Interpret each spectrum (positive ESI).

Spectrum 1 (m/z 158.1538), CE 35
158.1540=586 = precursor
141.0915=88
123.0804=42
122.0252=34
102.0919=79 = C5H12NO+ (loss of C4H8)
100.0767=37
99.0810=60 = C6H11O+ (loss of C3H9N)
95.0860=999 = C7H11+ (loss of C2H9NO)
67.0552=49 = C5H7+ (loss of C4H13NO)
58.0661=34
Annotation: The ion is C9H20NO+. tR 21.3 min.

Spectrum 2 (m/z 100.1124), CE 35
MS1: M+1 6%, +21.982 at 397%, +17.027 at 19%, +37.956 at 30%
100.1126=553 = precursor
88.9111=40
83.0862=999 = C6H11+ (loss of NH3)
82.0659=60
72.0451=78
60.0452=336
59.0611=190
58.0659=54 = C3H8N+ (loss of C3H6)
55.0550=81 = C4H7+ (loss of C2H7N)
55.0187=72
Annotation: The ion is C6H14N+. tR 21.1 min.

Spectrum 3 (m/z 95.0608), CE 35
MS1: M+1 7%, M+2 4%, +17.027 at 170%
95.0609=999 = precursor
68.0503=83 = C4H6N+ (loss of HCN)
67.0548=14
54.0345=35 = C3H4N+ (loss of C2H3N)
53.9981=21
Annotation: The ion is C5H7N2+. tR 21.3 min.

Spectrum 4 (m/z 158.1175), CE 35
158.1176=63 = precursor
141.0911=95 = C8H13O2+ (loss of NH3)
123.0808=56 = C8H11O+ (loss of H2O + NH3)
117.1030=42
112.0756=34
102.0921=41
99.0811=65 = C6H11O+ (loss of C2H5NO)
95.0861=999 = C7H11+ (loss of CH5NO2)
72.0816=43
58.0659=83
Annotation: The ion is C8H16NO2+. tR 21.2 min.
Chance of each structure for C8H15NO2 [M+H]+: 25% tranexamic acid, NCC1CCC(C(=O)O)CC1 | 75% not listed

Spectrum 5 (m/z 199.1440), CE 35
173.1174=670
172.1340=263 = C9H18NO2+ (loss of HCN)
158.1541=774
155.1068=344 = C9H15O2+ (loss of CH4N2)
111.1170=95 = C8H15+ (loss of C2H4N2O2)
109.1015=999 = C8H13+ (loss of C2H6N2O2)
100.0761=436 = C5H10NO+ (loss of C5H9NO)
74.0971=767 = C4H12N+
69.0708=242 = C5H9+
67.0550=230 = C5H7+
Annotation: The ion is C10H19N2O2+. tR 20.7 min.

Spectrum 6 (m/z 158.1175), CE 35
141.0915=90 = C8H13O2+ (loss of NH3)
123.0806=50 = C8H11O+ (loss of H2O + NH3)
112.0765=54
102.0924=44
99.0809=77 = C6H11O+ (loss of C2H5NO)
97.0658=43 = C6H9O+ (loss of C2H7NO)
95.0860=999 = C7H11+ (loss of CH5NO2)
72.0815=47
60.0454=43
58.0660=74
Annotation: The ion is C8H16NO2+. tR 20.9 min.
Chance of each structure for C8H15NO2 [M+H]+: 25% tranexamic acid, NCC1CCC(C(=O)O)CC1 | 75% not listed

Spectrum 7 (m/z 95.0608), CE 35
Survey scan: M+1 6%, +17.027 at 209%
95.0609=999 = precursor
68.0502=107 = C4H6N+ (loss of HCN)
67.0550=26
63.8827=7
54.0345=25 = C3H4N+ (loss of C2H3N)
53.9982=20
Annotation: Ion C5H7N2+, likely [M+H]+ of C5H6N2; structure open. tR 20.6 min.
Chance of each structure for C5H6N2 [M+H]+: 15% Glutaronitrile, N#CCCCC#N | 7% 2-methylpyrazine, Cc1cnccn1 | 78% not listed

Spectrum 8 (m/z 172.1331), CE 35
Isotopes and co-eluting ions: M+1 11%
155.1067=125 = C9H15O2+ (loss of NH3)
137.0962=46 = C9H13O+ (loss of H2O + NH3)
119.0860=73 = C9H11+ (loss of 2 H2O + NH3)
111.0810=38
109.1016=999 = C8H13+ (loss of CH5NO2)
95.0860=48 = C7H11+ (loss of C2H7NO2)
83.0862=57 = C6H11+ (loss of C3H7NO2)
81.0704=26
71.0498=29
67.0550=384 = C5H7+
Annotation: The ion is C9H18NO2+. tR 21.3 min.

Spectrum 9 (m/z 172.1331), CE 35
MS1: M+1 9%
155.1068=132 = C9H15O2+ (loss of NH3)
137.0961=46 = C9H13O+ (loss of H2O + NH3)
119.0858=78 = C9H11+ (loss of 2 H2O + NH3)
111.0807=35
109.1016=999 = C8H13+ (loss of CH5NO2)
95.0861=53 = C7H11+ (loss of C2H7NO2)
83.0862=57 = C6H11+ (loss of C3H7NO2)
81.0706=34
71.0498=25
67.0550=364 = C5H7+
Annotation: The ion is C9H18NO2+. tR 20.6 min.

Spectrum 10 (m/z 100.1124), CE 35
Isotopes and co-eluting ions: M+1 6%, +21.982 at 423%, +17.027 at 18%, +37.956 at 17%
100.1125=499 = precursor
94.0402=47
83.0861=999 = C6H11+ (loss of NH3)
83.0500=52
82.0657=100
72.0448=49
60.0451=379
59.0611=201
55.0550=82 = C4H7+ (loss of C2H7N)
55.0185=82
Annotation: The ion is C6H14N+. tR 20.7 min.

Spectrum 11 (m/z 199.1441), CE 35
173.1173=968
172.1338=220 = C9H18NO2+ (loss of HCN)
158.1540=789
155.1070=274 = C9H15O2+ (loss of CH4N2)
111.1175=276 = C8H15+ (loss of C2H4N2O2)
109.1017=999 = C8H13+ (loss of C2H6N2O2)
100.0765=445 = C5H10NO+ (loss of C5H9NO)
74.0971=987 = C4H12N+
69.0708=286 = C5H9+
67.0550=251 = C5H7+
Annotation: The ion is C10H19N2O2+. tR 21.0 min.

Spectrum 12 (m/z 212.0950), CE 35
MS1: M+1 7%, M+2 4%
212.0951=999 = precursor
168.0693=21 = C5H14NO3S+ (loss of C2H4O)
123.0113=40 = C3H7O3S+ (loss of C4H11NO)
90.0919=78 = C4H12NO+
72.0815=23 = C4H10N+
58.0661=7 = C3H8N+
Annotation: The ion is C7H18NO4S+. tR 21.5 min.
Chance of each structure for C7H17NO4S [M+H]+: 30% C[N+](C)(CCO)CCCS(=O)(=O)[O-] | 70% not listed

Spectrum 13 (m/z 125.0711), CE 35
125.0712=999 = precursor
107.0676=55
107.0610=318 = C6H7N2+ (loss of H2O)
84.0816=102
84.0453=50 = C4H6NO+ (loss of C2H3N)
83.0608=54 = C4H7N2+ (loss of C2H2O)
Annotation: The ion is C6H9N2O+. tR 21.1 min.
Chance of each structure for C6H8N2O [M+H]+: 18% 1-(1,2-dihydropyridazin-3-yl)ethanone, CC(=O)C1=CC=CNN1 | 14% 2,4-dihydro-1H-pyrrolo[1,2-b]pyrazol-4-ol, OC1C=CN2NCC=C12 | 8% 2-methyl-1,4-dihydro-1,4-diazepin-5-one, CC1=CNC(=O)C=CN1 | 5% 4-aminopyridine-3-methanol, Nc1ccncc1CO | 55% not listed

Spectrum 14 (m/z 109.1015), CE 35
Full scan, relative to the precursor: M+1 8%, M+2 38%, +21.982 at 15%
109.1016=999 = precursor
81.0706=279 = C6H9+ (loss of C2H4)
67.0550=735 = C5H7+ (loss of C3H6)
Annotation: The ion is C8H13+. tR 21.3 min.

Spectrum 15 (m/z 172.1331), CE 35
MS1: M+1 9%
155.1067=136 = C9H15O2+ (loss of NH3)
137.0963=56 = C9H13O+ (loss of H2O + NH3)
126.1109=32
119.0859=66 = C9H11+ (loss of 2 H2O + NH3)
111.0805=36
109.1015=999 = C8H13+ (loss of CH5NO2)
95.0862=46 = C7H11+ (loss of C2H7NO2)
83.0862=57 = C6H11+ (loss of C3H7NO2)
81.0705=37
67.0549=407 = C5H7+
Annotation: The ion is C9H18NO2+. tR 20.9 min.

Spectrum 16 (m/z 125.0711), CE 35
125.0715=999 = precursor
107.0610=360 = C6H7N2+ (loss of H2O)
92.0923=65
84.0814=87
84.0453=153 = C4H6NO+ (loss of C2H3N)
83.0610=70 = C4H7N2+ (loss of C2H2O)
66.9700=50
Annotation: The ion is C6H9N2O+. tR 21.4 min.

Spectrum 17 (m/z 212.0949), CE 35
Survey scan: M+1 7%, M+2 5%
212.0951=999 = precursor
168.0689=30 = C5H14NO3S+ (loss of C2H4O)
123.0113=46 = C3H7O3S+ (loss of C4H11NO)
90.0918=78 = C4H12NO+
72.0814=25 = C4H10N+
58.0661=11 = C3H8N+
Annotation: The ion is C7H18NO4S+. Class: Organic sulfonic acids and derivatives. tR 20.7 min.
Chance of each structure for C7H17NO4S [M+H]+: 30% C[N+](C)(CCO)CCCS(=O)(=O)[O-] | 70% not listed

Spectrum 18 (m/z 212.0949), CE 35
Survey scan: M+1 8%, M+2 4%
212.0952=999 = precursor
168.0690=24 = C5H14NO3S+ (loss of C2H4O)
123.0112=41 = C3H7O3S+ (loss of C4H11NO)
90.0919=75 = C4H12NO+
72.0815=24 = C4H10N+
58.0660=10 = C3H8N+
Annotation: The ion is C7H18NO4S+. Class: Organic sulfonic acids and derivatives. tR 21.1 min.
Chance of each structure for C7H17NO4S [M+H]+: 30% C[N+](C)(CCO)CCCS(=O)(=O)[O-] | 70% not listed

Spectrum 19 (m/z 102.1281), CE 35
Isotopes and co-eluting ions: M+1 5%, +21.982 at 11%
102.1282=999 = precursor
74.0971=65 = C4H12N+ (loss of C2H4)
72.0814=24 = C4H10N+ (loss of C2H6)
61.0404=89
60.0840=20
60.0815=119 = C3H10N+ (loss of C3H6)
59.0652=13
58.0659=180 = C3H8N+ (loss of C3H8)
Annotation: The ion is C6H16N+. Class: Organonitrogen compounds. tR 21.4 min.

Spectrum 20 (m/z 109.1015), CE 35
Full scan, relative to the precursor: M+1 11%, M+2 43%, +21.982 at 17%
109.1016=999 = precursor
81.0707=158 = C6H9+ (loss of C2H4)
67.0550=640 = C5H7+ (loss of C3H6)
65.0392=78 = C5H5+ (loss of C3H8)
Annotation: The ion is C8H13+. tR 20.6 min.

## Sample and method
Sample: blank injection
Accession: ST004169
